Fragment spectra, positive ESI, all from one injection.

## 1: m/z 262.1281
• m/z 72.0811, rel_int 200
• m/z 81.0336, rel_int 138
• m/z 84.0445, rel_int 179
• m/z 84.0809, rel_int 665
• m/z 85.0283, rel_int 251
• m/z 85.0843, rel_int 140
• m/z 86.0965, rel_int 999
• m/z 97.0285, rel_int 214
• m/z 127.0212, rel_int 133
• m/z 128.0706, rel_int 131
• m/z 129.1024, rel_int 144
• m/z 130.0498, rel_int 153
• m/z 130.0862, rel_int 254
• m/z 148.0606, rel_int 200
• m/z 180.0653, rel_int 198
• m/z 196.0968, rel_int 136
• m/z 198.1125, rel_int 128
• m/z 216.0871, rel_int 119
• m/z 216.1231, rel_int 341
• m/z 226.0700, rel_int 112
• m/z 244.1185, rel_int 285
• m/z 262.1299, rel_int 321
The ion is C11H20NO6+. Likely class: Carboxylic acids and derivatives. Elutes at 22 s.
Peak formulas, by exact mass: m/z 72.0811 C4H10N+; m/z 81.0336 C5H5O+; m/z 84.0445 C4H6NO+; m/z 84.0809 C5H10N+; m/z 85.0283 C4H5O2+; m/z 86.0965 C5H12N+; m/z 97.0285 C5H5O2+; m/z 128.0706 C6H10NO2+; m/z 130.0498 C5H8NO3+; m/z 130.0862 C6H12NO2+; m/z 148.0606 C5H10NO4+; m/z 180.0653 C9H10NO3+; m/z 196.0968 C10H14NO3+; m/z 198.1125 C10H16NO3+; m/z 216.0871 C9H14NO5+; m/z 216.1231 C10H18NO4+; m/z 244.1185 C11H18NO5+; m/z 262.1299 C11H20NO6+ precursor

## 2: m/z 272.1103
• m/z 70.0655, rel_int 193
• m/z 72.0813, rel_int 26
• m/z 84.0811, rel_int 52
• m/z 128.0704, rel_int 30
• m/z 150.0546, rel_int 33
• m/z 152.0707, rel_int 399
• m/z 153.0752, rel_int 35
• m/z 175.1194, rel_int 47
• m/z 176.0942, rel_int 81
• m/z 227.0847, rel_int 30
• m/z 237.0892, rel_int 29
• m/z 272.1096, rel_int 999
The ion is C10H19NNaO6+. Another ion of the same compound would help confirm this. Elutes at 25 s.
Peak formulas, by exact mass: m/z 70.0655 C4H8N+; m/z 72.0813 C4H10N+; m/z 84.0811 C5H10N+; m/z 128.0704 C6H10NO2+; m/z 150.0546 C8H8NO2+; m/z 152.0707 C8H10NO2+; m/z 272.1096 C10H19NNaO6+ precursor

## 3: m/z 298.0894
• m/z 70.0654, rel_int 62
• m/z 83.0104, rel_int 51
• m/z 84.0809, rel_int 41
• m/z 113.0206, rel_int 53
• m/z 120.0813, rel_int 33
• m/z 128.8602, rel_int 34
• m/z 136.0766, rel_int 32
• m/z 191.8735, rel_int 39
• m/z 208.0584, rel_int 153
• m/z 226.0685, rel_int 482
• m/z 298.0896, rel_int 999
Likely formula C11H17NO7 ([M+Na]+, ion C11H17NNaO7+). Elutes at 28 s.
Ranked candidates for C11H17NO7 [M+Na]+: CC(O)=NC1C2OCC(O2)C(O)C1OC(C)C(=O)O 0.48; CC(=O)NC1C2COC(O2)C(O)C1OC(C)C(=O)O 0.05; not listed 0.47
Peak formulas, by exact mass: m/z 70.0654 C4H8N+; m/z 83.0104 C2H4NaO2+; m/z 84.0809 C5H10N+; m/z 113.0206 C3H6NaO3+; m/z 120.0813 C8H10N+; m/z 136.0766 C8H10NO+; m/z 208.0584 C8H11NNaO4+; m/z 226.0685 C8H13NNaO5+; m/z 298.0896 C11H17NNaO7+ precursor

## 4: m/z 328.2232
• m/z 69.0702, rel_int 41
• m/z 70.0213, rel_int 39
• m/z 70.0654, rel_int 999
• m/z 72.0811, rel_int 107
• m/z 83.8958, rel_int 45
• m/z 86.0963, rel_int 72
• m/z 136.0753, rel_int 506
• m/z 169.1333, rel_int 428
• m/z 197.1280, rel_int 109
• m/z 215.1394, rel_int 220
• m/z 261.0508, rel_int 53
Likely formula C16H29N3O4 ([M+H]+, ion C16H30N3O4+). Elutes at 143 s.
Ranked candidates for C16H29N3O4 [M+H]+: Pro-Val-Ile, CCC(C)C(NC(=O)C(NC(=O)C1CCCN1)C(C)C)C(=O)O 0.08; Diprotin B, CC(C)CC(NC(=O)C1CCCN1C(=O)C(N)C(C)C)C(=O)O 0.05; not listed 0.87
Peak formulas, by exact mass: m/z 69.0702 C5H9+; m/z 70.0654 C4H8N+; m/z 72.0811 C4H10N+; m/z 86.0963 C5H12N+; m/z 136.0753 C8H10NO+; m/z 169.1333 C9H17N2O+; m/z 197.1280 C10H17N2O2+; m/z 215.1394 C10H19N2O3+

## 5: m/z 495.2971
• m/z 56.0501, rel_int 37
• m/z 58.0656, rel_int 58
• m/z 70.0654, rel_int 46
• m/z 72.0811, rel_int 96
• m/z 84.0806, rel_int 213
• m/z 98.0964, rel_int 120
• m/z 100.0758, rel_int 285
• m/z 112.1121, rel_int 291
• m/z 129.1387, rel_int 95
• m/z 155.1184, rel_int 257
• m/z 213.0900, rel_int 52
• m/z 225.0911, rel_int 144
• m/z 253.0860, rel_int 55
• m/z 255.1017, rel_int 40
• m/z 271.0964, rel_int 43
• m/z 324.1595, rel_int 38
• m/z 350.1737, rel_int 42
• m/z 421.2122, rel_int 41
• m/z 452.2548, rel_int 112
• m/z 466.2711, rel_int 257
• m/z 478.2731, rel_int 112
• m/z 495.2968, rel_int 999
Likely formula C28H38N4O4 ([M+H]+, ion C28H39N4O4+). Elutes at 147 s.
Ranked candidates for C28H38N4O4 [M+H]+: O=C1CC2NCCCNCCCCN(CCCN1)C(=O)CCc1ccc(O)c(c1)Oc1ccc2cc1 (in silico) 0.18; not listed 0.82
Peak formulas, by exact mass: m/z 56.0501 C3H6N+; m/z 58.0656 C3H8N+; m/z 70.0654 C4H8N+; m/z 72.0811 C4H10N+; m/z 84.0806 C5H10N+; m/z 98.0964 C6H12N+; m/z 100.0758 C5H10NO+; m/z 112.1121 C7H14N+; m/z 129.1387 C7H17N2+; m/z 155.1184 C8H15N2O+; m/z 213.0900 C12H11N3O+•; m/z 225.0911 C15H13O2+; m/z 253.0860 C16H13O3+; m/z 255.1017 C16H15O3+; m/z 271.0964 C16H15O4+; m/z 324.1595 C20H22NO3+; m/z 421.2122 C25H29N2O4+; m/z 452.2548 C26H34N3O4+; m/z 466.2711 C27H36N3O4+; m/z 495.2968 C28H39N4O4+ precursor

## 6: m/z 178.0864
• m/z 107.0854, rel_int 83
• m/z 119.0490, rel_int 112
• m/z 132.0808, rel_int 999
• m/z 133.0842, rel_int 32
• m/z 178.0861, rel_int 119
Likely formula C10H11NO2 ([M+H]+, ion C10H12NO2+). Elutes at 156 s.
Ranked candidates for C10H11NO2 [M+H]+: 1,2,3,4-Tetrahydroisoquinoline-3-carboxylic acid, O=C(O)C1Cc2ccccc2CN1 0.12; O=C(O)C1NCCc2ccccc21 0.03; not listed 0.85
Peak formulas, by exact mass: m/z 107.0854 C8H11+; m/z 119.0490 C8H7O+; m/z 132.0808 C9H10N+; m/z 178.0861 C10H12NO2+ precursor

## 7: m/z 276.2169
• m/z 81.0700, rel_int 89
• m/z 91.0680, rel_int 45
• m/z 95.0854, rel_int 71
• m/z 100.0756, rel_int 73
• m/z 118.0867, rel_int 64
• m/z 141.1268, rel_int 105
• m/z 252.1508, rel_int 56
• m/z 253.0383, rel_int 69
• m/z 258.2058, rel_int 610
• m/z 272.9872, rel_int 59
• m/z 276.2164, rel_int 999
The ion is C14H30NO4+. Elutes at 162 s.
Ranked candidates for C14H29NO4 [M+H]+: 2-(hydroxymethyl)-1-octylpiperidine-3,4,5-triol, CCCCCCCCN1CC(O)C(O)C(O)C1CO 0.12; CCCCCCCCC(O)C1NC(CO)C(O)C1O 0.10; 2,5-bis(hydroxymethyl)-1-octylpyrrolidine-3,4-diol, CCCCCCCCN1C(CO)C(O)C(O)C1CO 0.08; not listed 0.70
Peak formulas, by exact mass: m/z 81.0700 C6H9+; m/z 95.0854 C7H11+; m/z 100.0756 C5H10NO+; m/z 118.0867 C5H12NO2+; m/z 141.1268 C9H17O+; m/z 258.2058 C14H28NO3+; m/z 276.2164 C14H30NO4+ precursor

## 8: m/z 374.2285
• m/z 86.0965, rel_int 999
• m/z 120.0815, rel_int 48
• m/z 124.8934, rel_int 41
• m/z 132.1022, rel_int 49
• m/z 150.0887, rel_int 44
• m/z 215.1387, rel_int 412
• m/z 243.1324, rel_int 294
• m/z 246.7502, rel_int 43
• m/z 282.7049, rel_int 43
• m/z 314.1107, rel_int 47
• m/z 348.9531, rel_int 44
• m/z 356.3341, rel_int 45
Likely formula C17H31N3O6 ([M+H]+, ion C17H32N3O6+). Elutes at 167 s.
Peak formulas, by exact mass: m/z 86.0965 C5H12N+; m/z 120.0815 C8H10N+; m/z 132.1022 C6H14NO2+; m/z 215.1387 C10H19N2O3+

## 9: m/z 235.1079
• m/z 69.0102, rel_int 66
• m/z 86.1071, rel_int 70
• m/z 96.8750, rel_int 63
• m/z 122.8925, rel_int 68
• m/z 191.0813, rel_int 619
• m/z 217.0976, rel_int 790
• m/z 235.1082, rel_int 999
Likely formula C12H14N2O3 ([M+H]+, ion C12H15N2O3+). Elutes at 172 s.
Ranked candidates for C12H14N2O3 [M+H]+: 3-amino-4-(2-oxopiperidin-1-yl)benzoic acid, Nc1cc(C(=O)O)ccc1N1CCCCC1=O 0.09; Cc1cc(NCCO)c2c(O)c(O)ccc2n1 (in silico) 0.06; Cc1cc(C(=O)O)cc2[nH]c(CC(C)O)nc12 (in silico) 0.03; not listed 0.82
Peak formulas, by exact mass: m/z 191.0813 C10H11N2O2+; m/z 217.0976 C12H13N2O2+; m/z 235.1082 C12H15N2O3+ precursor

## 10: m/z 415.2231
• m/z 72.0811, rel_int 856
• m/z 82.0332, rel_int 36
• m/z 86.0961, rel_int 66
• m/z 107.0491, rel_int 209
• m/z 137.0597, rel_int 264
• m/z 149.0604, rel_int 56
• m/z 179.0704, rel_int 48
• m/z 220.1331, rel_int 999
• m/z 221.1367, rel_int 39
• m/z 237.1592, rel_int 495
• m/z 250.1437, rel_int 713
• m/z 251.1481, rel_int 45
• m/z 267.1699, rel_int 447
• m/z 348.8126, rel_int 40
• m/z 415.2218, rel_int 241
Likely formula C23H30N2O5 ([M+H]+, ion C23H31N2O5+). Likely class: Phenols. Elutes at 198 s.
Ranked candidates for C23H30N2O5 [M+H]+: COc1cc(CCC(=O)NCCCCNC(=O)CCc2ccc(O)cc2)ccc1O (in silico) 0.21; not listed 0.79
Peak formulas, by exact mass: m/z 72.0811 C4H10N+; m/z 86.0961 C5H12N+; m/z 107.0491 C7H7O+; m/z 137.0597 C8H9O2+; m/z 149.0604 C9H9O2+; m/z 179.0704 C10H11O3+; m/z 220.1331 C13H18NO2+; m/z 237.1592 C13H21N2O2+; m/z 250.1437 C14H20NO3+; m/z 267.1699 C14H23N2O3+; m/z 415.2218 C23H31N2O5+ precursor

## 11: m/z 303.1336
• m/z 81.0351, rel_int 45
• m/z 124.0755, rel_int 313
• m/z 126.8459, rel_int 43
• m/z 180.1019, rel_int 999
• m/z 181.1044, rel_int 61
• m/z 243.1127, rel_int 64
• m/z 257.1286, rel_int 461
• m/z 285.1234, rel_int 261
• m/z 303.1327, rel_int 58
Likely formula C16H18N2O4 ([M+H]+, ion C16H19N2O4+). Elutes at 216 s.
Ranked candidates for C16H18N2O4 [M+H]+: C=CC1=C(C)C(=CC2=C(C)C(CCC(=O)O)C(=O)N2)NC1=O 0.17; not listed 0.83
Peak formulas, by exact mass: m/z 124.0755 C7H10NO+; m/z 180.1019 C10H14NO2+; m/z 243.1127 C14H15N2O2+; m/z 257.1286 C15H17N2O2+; m/z 285.1234 C16H17N2O3+; m/z 303.1327 C16H19N2O4+ precursor

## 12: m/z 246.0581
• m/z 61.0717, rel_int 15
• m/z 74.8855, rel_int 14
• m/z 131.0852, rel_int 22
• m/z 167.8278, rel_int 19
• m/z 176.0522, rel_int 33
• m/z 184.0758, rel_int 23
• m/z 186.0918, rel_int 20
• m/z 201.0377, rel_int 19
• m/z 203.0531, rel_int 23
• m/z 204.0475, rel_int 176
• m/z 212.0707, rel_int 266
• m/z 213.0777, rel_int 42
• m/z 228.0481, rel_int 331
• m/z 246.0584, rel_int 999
Likely formula C13H11NO2S ([M+H]+, ion C13H12NO2S+). Elutes at 234 s.
Peak formulas, by exact mass: m/z 131.0852 C10H11+; m/z 176.0522 C10H10NS+; m/z 184.0758 C12H10NO+; m/z 186.0918 C12H12NO+; m/z 201.0377 C12H9OS+; m/z 203.0531 C12H11OS+; m/z 204.0475 C11H10NOS+; m/z 212.0707 C13H10NO2+; m/z 213.0777 C13H11NO2+•; m/z 228.0481 C13H10NOS+; m/z 246.0584 C13H12NO2S+ precursor

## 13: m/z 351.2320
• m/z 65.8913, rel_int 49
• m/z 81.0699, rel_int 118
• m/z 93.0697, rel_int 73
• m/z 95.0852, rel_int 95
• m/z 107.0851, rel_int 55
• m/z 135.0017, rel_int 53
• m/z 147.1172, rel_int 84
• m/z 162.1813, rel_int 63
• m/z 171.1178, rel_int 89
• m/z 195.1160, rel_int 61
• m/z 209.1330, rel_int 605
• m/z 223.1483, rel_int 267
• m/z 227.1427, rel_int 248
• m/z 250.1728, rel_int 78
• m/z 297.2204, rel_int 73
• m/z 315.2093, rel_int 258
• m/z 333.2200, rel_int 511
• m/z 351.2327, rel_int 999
The ion is C24H31O2+. Likely class: Steroids and steroid derivatives. Elutes at 242 s.
Peak formulas, by exact mass: m/z 81.0699 C6H9+; m/z 93.0697 C7H9+; m/z 95.0852 C7H11+; m/z 107.0851 C8H11+; m/z 147.1172 C11H15+; m/z 171.1178 C13H15+; m/z 195.1160 C15H15+; m/z 209.1330 C16H17+; m/z 223.1483 C17H19+; m/z 227.1427 C16H19O+; m/z 297.2204 C21H29O+; m/z 333.2200 C24H29O+; m/z 351.2327 C24H31O2+ precursor

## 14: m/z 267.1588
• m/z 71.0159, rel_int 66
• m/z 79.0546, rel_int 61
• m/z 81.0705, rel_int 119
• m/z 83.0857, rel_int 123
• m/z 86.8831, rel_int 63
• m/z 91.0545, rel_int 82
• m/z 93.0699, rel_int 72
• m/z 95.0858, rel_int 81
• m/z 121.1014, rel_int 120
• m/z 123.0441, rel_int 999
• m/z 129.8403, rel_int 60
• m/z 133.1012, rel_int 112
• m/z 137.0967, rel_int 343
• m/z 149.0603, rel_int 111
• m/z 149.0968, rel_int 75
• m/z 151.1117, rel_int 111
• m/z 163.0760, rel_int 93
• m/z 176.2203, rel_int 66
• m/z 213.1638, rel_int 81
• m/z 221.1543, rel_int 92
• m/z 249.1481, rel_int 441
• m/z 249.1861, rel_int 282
The ion is C15H23O4+. Elutes at 267 s.
Peak formulas, by exact mass: m/z 79.0546 C6H7+; m/z 81.0705 C6H9+; m/z 83.0857 C6H11+; m/z 91.0545 C7H7+; m/z 93.0699 C7H9+; m/z 95.0858 C7H11+; m/z 121.1014 C9H13+; m/z 123.0441 C7H7O2+; m/z 133.1012 C10H13+; m/z 137.0967 C9H13O+; m/z 149.0603 C9H9O2+; m/z 149.0968 C10H13O+; m/z 151.1117 C10H15O+; m/z 163.0760 C10H11O2+; m/z 221.1543 C14H21O2+; m/z 249.1481 C15H21O3+

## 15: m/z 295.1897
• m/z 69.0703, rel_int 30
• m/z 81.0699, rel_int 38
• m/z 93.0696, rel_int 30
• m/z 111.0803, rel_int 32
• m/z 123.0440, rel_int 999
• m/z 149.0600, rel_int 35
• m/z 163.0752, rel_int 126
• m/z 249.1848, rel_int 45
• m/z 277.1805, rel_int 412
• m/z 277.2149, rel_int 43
Likely formula C17H26O4 ([M+H]+, ion C17H27O4+). Elutes at 305 s.
Ranked candidates for C17H26O4 [M+H]+: O=C(O)CCCCCCCCCCc1cc(O)cc(O)c1 (in silico) 0.20; 11-(3,4-dihydroxyphenyl)undecanoic acid, O=C(O)CCCCCCCCCCc1ccc(O)c(O)c1 0.04; not listed 0.76
Peak formulas, by exact mass: m/z 123.0440 C7H7O2+; m/z 163.0752 C10H11O2+; m/z 249.1848 C16H25O2+; m/z 277.1805 C17H25O3+

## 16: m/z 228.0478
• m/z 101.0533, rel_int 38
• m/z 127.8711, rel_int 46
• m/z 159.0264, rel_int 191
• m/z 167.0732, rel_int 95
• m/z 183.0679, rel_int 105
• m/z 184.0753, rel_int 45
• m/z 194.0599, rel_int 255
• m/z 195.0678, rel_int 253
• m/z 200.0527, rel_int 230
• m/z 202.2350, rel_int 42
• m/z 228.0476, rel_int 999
The ion is C13H10NOS+. Elutes at 334 s.
Peak formulas, by exact mass: m/z 159.0264 C10H7S+; m/z 167.0732 C12H9N+•; m/z 183.0679 C12H9NO+•; m/z 184.0753 C12H10NO+; m/z 194.0599 C13H8NO+; m/z 195.0678 C13H9NO+•; m/z 200.0527 C12H10NS+; m/z 228.0476 C13H10NOS+ precursor

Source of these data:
Species: Rattus
Mass spectrometer: Q Exactive
Study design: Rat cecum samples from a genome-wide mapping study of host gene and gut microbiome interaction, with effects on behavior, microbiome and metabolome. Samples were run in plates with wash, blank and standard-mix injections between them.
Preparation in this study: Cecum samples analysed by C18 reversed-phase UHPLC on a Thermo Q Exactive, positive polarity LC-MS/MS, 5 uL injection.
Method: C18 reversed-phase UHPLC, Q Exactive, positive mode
Material: cecum
Data set: SEED - Rat Cecum
MassIVE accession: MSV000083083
